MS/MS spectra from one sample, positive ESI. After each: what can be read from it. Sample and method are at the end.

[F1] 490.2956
dominant, 33-100%: m/z 159.117 [C12H15+], 199.149 [C15H19+], 209.133 [C16H17+], 213.164 [C16H21+], 227.143 [C16H19O+], 236.092 [C12H14NO4+], 319.242 [C24H31+], 337.253 [C24H33O+], 490.295 [C31H40NO4+ precursor]
intermediate, 8-33%: m/z 185.133 [C14H17+]
Call: Tentative composition C31H40NO4+. Another ion of the same compound would help confirm this. Elutes at 268 s.

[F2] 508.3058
dominant, 33-100%: m/z 159.117 [C12H15+], 199.149 [C15H19+], 209.133 [C16H17+], 213.164 [C16H21+], 227.143 [C16H19O+], 236.092 [C12H14NO4+], 319.242 [C24H31+], 337.253 [C24H33O+], 490.296 [C31H40NO4+]
intermediate, 8-33%: m/z 145.102 [C11H13+]
Call: Composition C31H42NO5+; not identified further. Likely class: Steroids and steroid derivatives. Elutes at 267 s.

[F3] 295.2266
dominant, 33-100%: m/z 277.216 [C18H29O2+], 295.227 [C18H31O3+ precursor]
intermediate, 8-33%: m/z 67.055 [C5H7+], 71.086 [C5H11+], 81.070 [C6H9+], 85.101 [C6H13+], 93.070 [C7H9+], 109.101 [C8H13+], 121.101 [C9H13+], 151.112 [C10H15O+]
Call: [M+H]+ of C18H30O3. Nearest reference: FA 18:3;O; the fit is partial. Elutes at 267 s.

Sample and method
Organism or sample type: Homo sapiens
Instrument: Q Exactive
Study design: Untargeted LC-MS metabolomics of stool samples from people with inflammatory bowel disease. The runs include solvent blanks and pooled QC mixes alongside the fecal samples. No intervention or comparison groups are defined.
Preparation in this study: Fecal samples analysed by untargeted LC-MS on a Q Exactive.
Material: feces
Clinical group: inflammatory bowel disease
Project: IBD Stool Samples Metabolomics
